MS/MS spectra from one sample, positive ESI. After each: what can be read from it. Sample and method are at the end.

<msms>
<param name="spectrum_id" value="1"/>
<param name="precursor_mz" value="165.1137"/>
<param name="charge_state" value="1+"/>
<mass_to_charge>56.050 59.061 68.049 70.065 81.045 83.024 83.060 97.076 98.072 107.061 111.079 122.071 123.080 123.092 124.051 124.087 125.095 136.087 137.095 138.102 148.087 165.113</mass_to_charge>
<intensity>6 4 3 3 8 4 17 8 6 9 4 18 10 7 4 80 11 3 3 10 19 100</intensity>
<ion>"C3H6N+ (loss of C5H7N3)" "C2H7N2+ (loss of C6H6N2)" "C4H6N+ (loss of C4H7N3)" "" "C4H5N2+ (loss of C4H8N2)" "" "C4H7N2+ (loss of C4H6N2)" "C5H9N2+ (loss of C3H4N2)" "C4H8N3+ (loss of C4H5N)" "C6H7N2+ (loss of C2H6N2)" "" "C6H8N3+ (loss of C2H5N)" "" "" "" "C6H10N3+ (loss of C2H3N)" "" "" "" "C7H12N3+ (loss of HCN)" "C8H10N3+ (loss of NH3)" "C8H13N4+ (precursor)"</ion>
</msms>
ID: The ion is C8H13N4+. Estimated probability 1.00. RT 641 s.

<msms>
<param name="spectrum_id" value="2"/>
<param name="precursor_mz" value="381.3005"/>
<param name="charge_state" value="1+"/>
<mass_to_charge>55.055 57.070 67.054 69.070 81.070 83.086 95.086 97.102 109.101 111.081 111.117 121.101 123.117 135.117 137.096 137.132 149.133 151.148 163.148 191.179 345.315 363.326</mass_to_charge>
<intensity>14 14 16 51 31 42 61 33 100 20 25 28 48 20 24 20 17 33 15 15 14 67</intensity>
<ion>"C4H7+" "C4H9+" "C5H7+" "C5H9+" "C6H9+" "C6H11+" "C7H11+" "C7H13+" "C8H13+" "C7H11O+" "C8H15+" "C9H13+" "C9H15+" "C10H15+" "C9H13O+" "C10H17+" "C11H17+" "C11H19+" "C12H19+" "C14H23+ (loss of C9H18O4)" "" ""</ion>
</msms>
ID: The ion is C23H41O4+. Estimated probability 0.93. RT 642 s.

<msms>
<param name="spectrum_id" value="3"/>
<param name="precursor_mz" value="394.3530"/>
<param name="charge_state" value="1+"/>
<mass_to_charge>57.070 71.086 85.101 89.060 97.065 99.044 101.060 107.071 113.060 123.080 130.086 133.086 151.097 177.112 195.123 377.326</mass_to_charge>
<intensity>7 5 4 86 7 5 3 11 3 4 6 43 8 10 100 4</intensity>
<ion>"C4H9+" "C5H11+" "" "" "C6H9O+" "C5H7O2+" "" "C4H11O3+" "" "" "" "" "C6H15O4+" "" "C8H19O5+ (loss of C13H29N)" "C21H45O5+ (loss of NH3)"</ion>
</msms>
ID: C21H48NO5+; most likely C21H44O5 as [M+NH4]+. No structure assigned. Likely class: Organooxygen compounds. Estimated probability 0.95. RT 643 s.
Possible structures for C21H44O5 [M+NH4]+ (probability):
  2-[2-[2-(2-tridecoxyethoxy)ethoxy]ethoxy]ethanol, CCCCCCCCCCCCCOCCOCCOCCOCCO (13%)
  2-[2-[2-(2-tridecan-7-yloxyethoxy)ethoxy]ethoxy]ethanol, CCCCCCC(CCCCCC)OCCOCCOCCOCCO (6%)
  CCCCCCCCCCCC(C)OCCOCCOCCOCCO (in silico) (4%)
  not listed (77%)

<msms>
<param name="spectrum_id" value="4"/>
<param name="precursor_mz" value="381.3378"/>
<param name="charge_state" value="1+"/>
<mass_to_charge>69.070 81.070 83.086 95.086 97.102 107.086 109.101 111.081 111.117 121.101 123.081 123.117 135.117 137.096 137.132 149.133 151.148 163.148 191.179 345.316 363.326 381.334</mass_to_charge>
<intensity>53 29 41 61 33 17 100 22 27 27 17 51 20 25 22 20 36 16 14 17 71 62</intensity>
<ion>"C5H9+" "C6H9+" "C6H11+" "C7H11+" "C7H13+" "C8H11+" "C8H13+" "C7H11O+" "C8H15+" "C9H13+" "" "C9H15+" "C10H15+" "C9H13O+" "C10H17+" "C11H17+" "C11H19+" "C12H19+" "C14H23+ (loss of C10H22O3)" "C24H41O+ (loss of 2 H2O)" "C24H43O2+ (loss of H2O)" "C24H45O3+ (precursor)"</ion>
</msms>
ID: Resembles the [M+H]+ spectrum of FA 22:1 (m/z 339.3258); the precursor differs by +C2H2O. Likely C24H44O3, observed as [M+H]+. The formula is firmer than the structure. RT 643 s.

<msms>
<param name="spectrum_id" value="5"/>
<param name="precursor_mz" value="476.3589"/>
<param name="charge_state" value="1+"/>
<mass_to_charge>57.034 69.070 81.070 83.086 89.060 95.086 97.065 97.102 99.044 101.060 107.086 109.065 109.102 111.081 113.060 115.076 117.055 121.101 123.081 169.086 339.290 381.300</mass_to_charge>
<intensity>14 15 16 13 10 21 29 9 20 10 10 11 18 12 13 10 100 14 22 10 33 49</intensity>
<ion>"C3H5O+" "C5H9+" "C6H9+" "C6H11+" "" "C7H11+" "C6H9O+" "C7H13+" "C5H7O2+" "C5H9O2+" "C8H11+" "C7H9O+" "C8H13+" "C7H11O+" "C6H9O2+" "C6H11O2+" "C5H9O3+" "C9H13+" "" "C9H13O3+" "C21H39O3+ (loss of C4H11NO4)" "C23H41O4+ (loss of C2H9NO3)"</ion>
</msms>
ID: C25H50NO7+; most likely C25H46O7 as [M+NH4]+. No structure assigned. Estimated probability 0.99. RT 643 s.

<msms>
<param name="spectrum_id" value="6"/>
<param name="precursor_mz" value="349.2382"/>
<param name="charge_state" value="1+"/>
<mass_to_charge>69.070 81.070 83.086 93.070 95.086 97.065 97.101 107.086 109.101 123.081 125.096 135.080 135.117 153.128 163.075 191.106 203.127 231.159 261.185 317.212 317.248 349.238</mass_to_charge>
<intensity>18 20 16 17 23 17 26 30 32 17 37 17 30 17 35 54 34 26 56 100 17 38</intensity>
<ion>"C5H9+" "C6H9+" "C6H11+" "C7H9+" "C7H11+" "C6H9O+" "C7H13+" "C8H11+" "C8H13+" "" "C8H13O+" "C9H11O+" "C10H15+" "C10H17O+ (loss of C11H16O3)" "C10H11O2+ (loss of C11H22O2)" "C12H15O2+ (loss of C9H18O2)" "C10H19O4+ (loss of C11H14)" "C12H23O4+ (loss of C9H10)" "C17H25O2+ (loss of C4H8O2)" "C20H29O3+ (loss of CH4O)" "" "C21H33O4+ (precursor)"</ion>
</msms>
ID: The ion is C21H33O4+. Estimated probability 1.00. RT 644 s.

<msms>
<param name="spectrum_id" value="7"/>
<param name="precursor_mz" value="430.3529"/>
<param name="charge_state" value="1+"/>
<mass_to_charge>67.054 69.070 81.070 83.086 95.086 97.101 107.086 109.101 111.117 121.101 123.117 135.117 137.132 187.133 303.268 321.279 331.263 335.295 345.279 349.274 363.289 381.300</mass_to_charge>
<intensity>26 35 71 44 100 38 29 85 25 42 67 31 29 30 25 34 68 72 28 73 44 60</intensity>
<ion>"C5H7+" "C5H9+" "C6H9+" "C6H11+" "C7H11+" "C7H13+" "C8H11+" "C8H13+" "C8H15+" "C9H13+" "C9H15+" "C10H15+" "C10H17+" "C10H19O3+" "C21H35O+ (loss of C3H13NO4)" "C21H37O2+ (loss of C3H11NO3)" "C22H35O2+ (loss of C2H13NO3)" "C22H39O2+ (loss of C2H9NO3)" "C23H37O2+ (loss of CH11NO3)" "C22H37O3+ (loss of C2H11NO2)" "C23H39O3+ (loss of CH9NO2)" "C23H41O4+ (loss of CH7NO)"</ion>
</msms>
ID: C24H48NO5+; most likely C24H44O5 as [M+NH4]+. No structure assigned. Estimated probability 0.98. RT 647 s.

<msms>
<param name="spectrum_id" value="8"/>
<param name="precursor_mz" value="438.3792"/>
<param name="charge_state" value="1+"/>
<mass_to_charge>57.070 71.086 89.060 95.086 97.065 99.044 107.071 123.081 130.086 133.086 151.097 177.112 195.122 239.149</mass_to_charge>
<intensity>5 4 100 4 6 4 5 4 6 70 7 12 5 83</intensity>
<ion>"C4H9+" "C5H11+" "" "" "C6H9O+" "" "C4H11O3+" "" "" "" "C6H15O4+" "" "C8H19O5+" "C10H23O6+ (loss of C13H29N)"</ion>
</msms>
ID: C23H52NO6+; most likely C23H48O6 as [M+NH4]+. No structure assigned. Likely class: Organooxygen compounds. Estimated probability 0.97. RT 647 s.
Possible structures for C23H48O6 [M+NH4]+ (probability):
  2-[2-[2-[2-(2-tridecoxyethoxy)ethoxy]ethoxy]ethoxy]ethanol, CCCCCCCCCCCCCOCCOCCOCCOCCOCCO (22%)
  CCCCCCCCCCCC(C)OCCOCCOCCOCCOCCO (in silico) (5%)
  not listed (73%)

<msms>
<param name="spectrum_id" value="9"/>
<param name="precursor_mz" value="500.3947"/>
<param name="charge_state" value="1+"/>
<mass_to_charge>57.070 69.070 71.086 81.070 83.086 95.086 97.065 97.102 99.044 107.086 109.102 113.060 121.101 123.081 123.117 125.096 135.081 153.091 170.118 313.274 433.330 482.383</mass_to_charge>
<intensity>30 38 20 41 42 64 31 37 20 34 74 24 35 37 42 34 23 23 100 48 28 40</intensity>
<ion>"C4H9+" "C5H9+" "C5H11+" "C6H9+" "C6H11+" "C7H11+" "C6H9O+" "C7H13+" "C5H7O2+" "C8H11+" "C8H13+" "C6H9O2+" "C9H13+" "" "C9H15+" "C8H13O+" "C9H11O+" "C9H13O2+" "C9H16NO2+" "C19H37O3+ (loss of C9H17NO3)" "C27H45O4+ (loss of CH9NO2)" "C28H52NO5+ (loss of H2O)"</ion>
</msms>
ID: C28H54NO6+; most likely C28H53NO6 as [M+H]+. No structure assigned. Likely class: Glycerolipids. Estimated probability 0.86. RT 649 s.
Possible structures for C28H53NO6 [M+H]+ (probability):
  CCCCCCCCCCCCCCCC(=O)OCC(CO)OC(=O)CCCCCCCC(N)=O (in silico) (10%)
  CCCCCCCCCCCCCCCC(=O)OCC(O)COC(=O)CCCCCCCC(N)=O (in silico) (4%)
  not listed (86%)

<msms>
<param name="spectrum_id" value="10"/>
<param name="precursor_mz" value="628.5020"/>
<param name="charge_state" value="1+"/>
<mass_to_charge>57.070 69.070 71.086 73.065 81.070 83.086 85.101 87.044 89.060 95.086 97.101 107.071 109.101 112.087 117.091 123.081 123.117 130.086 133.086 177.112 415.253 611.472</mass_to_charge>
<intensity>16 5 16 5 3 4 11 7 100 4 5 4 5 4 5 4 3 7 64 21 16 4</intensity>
<ion>"C4H9+" "C5H9+" "C5H11+" "C4H9O+" "" "C6H11+" "C6H13+" "C4H7O2+" "C4H9O2+" "" "C7H13+" "C4H11O3+" "C8H13+" "" "C6H13O2+" "" "" "" "C6H13O3+" "C8H17O4+" "C18H39O10+" ""</ion>
</msms>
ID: The ion is C32H70NO10+. Likely class: Organooxygen compounds. Estimated probability 0.99. RT 651 s.

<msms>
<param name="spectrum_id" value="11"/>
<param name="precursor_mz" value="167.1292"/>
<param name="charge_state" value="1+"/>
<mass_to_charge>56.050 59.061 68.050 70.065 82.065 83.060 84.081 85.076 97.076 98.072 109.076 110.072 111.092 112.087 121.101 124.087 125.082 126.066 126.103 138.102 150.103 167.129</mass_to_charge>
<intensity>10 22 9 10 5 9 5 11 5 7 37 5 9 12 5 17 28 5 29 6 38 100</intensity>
<ion>"C3H6N+ (loss of C5H9N3)" "C2H7N2+ (loss of C6H8N2)" "C4H6N+ (loss of C4H9N3)" "C4H8N+ (loss of C4H7N3)" "C5H8N+ (loss of C3H7N3)" "C4H7N2+ (loss of C4H8N2)" "C5H10N+ (loss of C3H5N3)" "C4H9N2+ (loss of C4H6N2)" "C5H9N2+ (loss of C3H6N2)" "C4H8N3+ (loss of C4H7N)" "C6H9N2+ (loss of C2H6N2)" "C5H8N3+ (loss of C3H7N)" "C6H11N2+ (loss of C2H4N2)" "C5H10N3+ (loss of C3H5N)" "" "C6H10N3+ (loss of C2H5N)" "C5H9N4+ (loss of C3H6)" "" "C6H12N3+ (loss of C2H3N)" "C7H12N3+ (loss of CH3N)" "C8H12N3+ (loss of NH3)" "C8H15N4+ (precursor)"</ion>
</msms>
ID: The ion is C8H15N4+. Estimated probability 0.99. RT 651 s.

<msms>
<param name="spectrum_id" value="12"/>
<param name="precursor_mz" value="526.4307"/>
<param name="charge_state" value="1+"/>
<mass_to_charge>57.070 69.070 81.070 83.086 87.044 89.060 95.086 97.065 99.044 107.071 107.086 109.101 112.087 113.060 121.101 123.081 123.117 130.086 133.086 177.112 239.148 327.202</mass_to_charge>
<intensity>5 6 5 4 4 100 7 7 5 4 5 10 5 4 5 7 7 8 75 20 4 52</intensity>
<ion>"C4H9+" "C5H9+" "C6H9+" "C6H11+" "C4H7O2+" "" "C7H11+" "C6H9O+" "C5H7O2+" "C4H11O3+" "C8H11+" "C8H13+" "" "C6H9O2+" "C9H13+" "" "C9H15+" "" "" "" "C10H23O6+" "C14H31O8+ (loss of C13H29N)"</ion>
</msms>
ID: C27H60NO8+; most likely C27H56O8 as [M+NH4]+. No structure assigned. Likely class: Organooxygen compounds. Estimated probability 0.94. RT 654 s.
Possible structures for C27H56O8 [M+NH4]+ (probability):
  CCCCCCCCCCCCCOCCOCCOCCOCCOCCOCCOCCO (19%)
  CCCCCCCCCCCC(C)OCCOCCOCCOCCOCCOCCOCCO (in silico) (10%)
  not listed (71%)

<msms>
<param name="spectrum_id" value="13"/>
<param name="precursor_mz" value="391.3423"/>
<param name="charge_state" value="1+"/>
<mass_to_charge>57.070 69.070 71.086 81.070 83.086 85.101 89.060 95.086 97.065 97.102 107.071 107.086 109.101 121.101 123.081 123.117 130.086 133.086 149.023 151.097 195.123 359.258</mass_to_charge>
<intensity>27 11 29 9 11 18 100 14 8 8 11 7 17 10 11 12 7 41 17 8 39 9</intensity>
<ion>"C4H9+" "C5H9+" "C5H11+" "C6H9+" "C6H11+" "C6H13+" "" "C7H11+" "C6H9O+" "C7H13+" "C4H11O3+" "C8H11+" "C8H13+" "C9H13+" "" "C9H15+" "" "" "" "C6H15O4+" "C8H19O5+ (loss of C14H28)" ""</ion>
</msms>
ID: The ion is C22H47O5+. Likely class: Organooxygen compounds. Estimated probability 1.00. RT 657 s.

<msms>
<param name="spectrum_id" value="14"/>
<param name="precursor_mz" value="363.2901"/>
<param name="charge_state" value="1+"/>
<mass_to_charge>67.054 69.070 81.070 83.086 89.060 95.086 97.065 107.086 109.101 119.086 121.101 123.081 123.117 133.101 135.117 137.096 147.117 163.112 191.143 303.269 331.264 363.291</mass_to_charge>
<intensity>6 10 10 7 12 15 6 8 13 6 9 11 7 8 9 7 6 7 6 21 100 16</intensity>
<ion>"C5H7+" "C5H9+" "C6H9+" "C6H11+" "" "C7H11+" "C6H9O+" "C8H11+" "C8H13+" "C9H11+" "C9H13+" "" "C9H15+" "C10H13+" "C10H15+" "C9H13O+" "C11H15+" "C11H15O+" "C13H19O+ (loss of C10H20O2)" "C21H35O+ (loss of C2H4O2)" "C22H35O2+ (loss of CH4O)" "C23H39O3+ (precursor)"</ion>
</msms>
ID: The ion is C23H39O3+. Estimated probability 1.00. RT 659 s.

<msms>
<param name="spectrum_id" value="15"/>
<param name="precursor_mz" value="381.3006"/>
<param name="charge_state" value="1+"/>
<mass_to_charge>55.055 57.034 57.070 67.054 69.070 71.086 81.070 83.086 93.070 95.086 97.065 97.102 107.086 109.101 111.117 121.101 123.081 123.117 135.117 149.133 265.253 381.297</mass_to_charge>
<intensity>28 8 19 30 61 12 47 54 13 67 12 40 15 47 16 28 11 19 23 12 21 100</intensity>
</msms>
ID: No confident match or formula. RT 661 s.

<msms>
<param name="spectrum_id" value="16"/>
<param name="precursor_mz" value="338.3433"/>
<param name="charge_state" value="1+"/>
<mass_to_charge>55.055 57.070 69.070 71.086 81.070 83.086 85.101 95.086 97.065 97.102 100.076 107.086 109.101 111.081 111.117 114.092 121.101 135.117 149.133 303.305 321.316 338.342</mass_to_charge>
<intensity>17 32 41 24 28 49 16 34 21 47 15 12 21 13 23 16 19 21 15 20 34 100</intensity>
<ion>"C4H7+" "C4H9+" "C5H9+" "C5H11+" "C6H9+" "C6H11+" "C6H13+" "C7H11+" "C6H9O+" "C7H13+" "C5H10NO+" "C8H11+" "C8H13+" "C7H11O+" "C8H15+" "C6H12NO+" "C9H13+" "C10H15+" "C11H17+ (loss of C11H27NO)" "C22H39+ (loss of H2O + NH3)" "C22H41O+ (loss of NH3)" "C22H44NO+ (precursor)"</ion>
</msms>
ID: The ion is C22H44NO+. Likely class: Fatty Acyls. Estimated probability 1.00. RT 663 s.

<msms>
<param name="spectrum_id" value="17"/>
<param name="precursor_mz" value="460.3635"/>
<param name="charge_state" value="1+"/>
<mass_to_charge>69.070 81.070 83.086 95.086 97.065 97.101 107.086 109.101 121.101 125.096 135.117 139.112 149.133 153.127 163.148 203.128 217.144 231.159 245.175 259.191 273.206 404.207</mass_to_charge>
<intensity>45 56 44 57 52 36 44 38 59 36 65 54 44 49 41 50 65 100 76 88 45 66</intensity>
<ion>"C5H9+" "C6H9+" "C6H11+" "C7H11+" "C6H9O+" "C7H13+" "C8H11+" "C8H13+" "C9H13+" "C8H13O+" "C10H15+" "C9H15O+" "C11H17+" "C10H17O+" "C12H19+" "C10H19O4+" "C11H21O4+" "C12H23O4+" "C13H25O4+" "C14H27O4+" "C15H29O4+ (loss of C10H21NO2)" ""</ion>
</msms>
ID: C25H50NO6+; most likely C25H46O6 as [M+NH4]+. No structure assigned. Estimated probability 0.90. RT 663 s.

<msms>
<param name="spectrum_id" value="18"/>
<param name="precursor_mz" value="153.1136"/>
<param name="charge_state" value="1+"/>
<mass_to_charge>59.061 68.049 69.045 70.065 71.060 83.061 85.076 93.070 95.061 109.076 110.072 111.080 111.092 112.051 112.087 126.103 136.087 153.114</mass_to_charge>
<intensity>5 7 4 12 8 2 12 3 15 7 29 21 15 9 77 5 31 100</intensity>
<ion>"C2H7N2+ (loss of C5H6N2)" "C4H6N+ (loss of C3H7N3)" "C3H5N2+ (loss of C4H8N2)" "C4H8N+ (loss of C3H5N3)" "C3H7N2+ (loss of C4H6N2)" "" "C4H9N2+ (loss of C3H4N2)" "" "C5H7N2+ (loss of C2H6N2)" "C6H9N2+ (loss of CH4N2)" "C5H8N3+ (loss of C2H5N)" "" "C6H11N2+ (loss of CH2N2)" "" "C5H10N3+ (loss of C2H3N)" "C6H12N3+ (loss of HCN)" "C7H10N3+ (loss of NH3)" "C7H13N4+ (precursor)"</ion>
</msms>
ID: The ion is C7H13N4+. Estimated probability 1.00. RT 664 s.

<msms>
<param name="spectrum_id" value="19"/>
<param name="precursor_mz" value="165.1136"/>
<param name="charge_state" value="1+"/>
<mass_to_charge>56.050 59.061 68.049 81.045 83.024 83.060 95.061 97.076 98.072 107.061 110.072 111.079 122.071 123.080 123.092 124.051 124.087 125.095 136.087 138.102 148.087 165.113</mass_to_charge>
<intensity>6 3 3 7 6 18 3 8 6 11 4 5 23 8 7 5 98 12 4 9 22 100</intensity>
<ion>"C3H6N+ (loss of C5H7N3)" "" "" "C4H5N2+ (loss of C4H8N2)" "" "C4H7N2+ (loss of C4H6N2)" "" "C5H9N2+ (loss of C3H4N2)" "C4H8N3+ (loss of C4H5N)" "C6H7N2+ (loss of C2H6N2)" "C5H8N3+ (loss of C3H5N)" "" "C6H8N3+ (loss of C2H5N)" "" "" "" "C6H10N3+ (loss of C2H3N)" "" "" "C7H12N3+ (loss of HCN)" "C8H10N3+ (loss of NH3)" "C8H13N4+ (precursor)"</ion>
</msms>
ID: The ion is C8H13N4+. Estimated probability 1.00. RT 664 s.

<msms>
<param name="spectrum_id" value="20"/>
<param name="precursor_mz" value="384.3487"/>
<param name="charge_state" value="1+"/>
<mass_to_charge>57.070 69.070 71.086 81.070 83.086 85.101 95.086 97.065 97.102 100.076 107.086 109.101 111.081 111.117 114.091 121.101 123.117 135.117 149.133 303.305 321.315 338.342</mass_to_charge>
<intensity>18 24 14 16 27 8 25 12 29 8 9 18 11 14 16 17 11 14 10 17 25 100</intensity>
<ion>"C4H9+" "C5H9+" "C5H11+" "C6H9+" "C6H11+" "C6H13+" "C7H11+" "C6H9O+" "C7H13+" "C5H10NO+" "C8H11+" "C8H13+" "C7H11O+" "C8H15+" "C6H12NO+" "C9H13+" "C9H15+" "C10H15+" "C11H17+" "C22H39+ (loss of CH7NO3)" "C22H41O+ (loss of CH5NO2)" "C22H44NO+ (loss of CH2O2)"</ion>
</msms>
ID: C23H46NO3+; most likely C23H45NO3 as [M+H]+. No structure assigned. Estimated probability 0.95. RT 666 s.
Possible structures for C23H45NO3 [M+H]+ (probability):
  23-amino-23-oxotricosanoic acid, NC(=O)CCCCCCCCCCCCCCCCCCCCCC(=O)O (14%)
  not listed (86%)

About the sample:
Listed for the study as a whole: environmental samples, Synechococcus
Instrument: Q Exactive
Method: positive mode, Q Exactive, MS2 DDA
Material: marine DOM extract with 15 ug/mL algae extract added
Project: DOM LCMS Interlab Ring Trial - Lab 2
Repository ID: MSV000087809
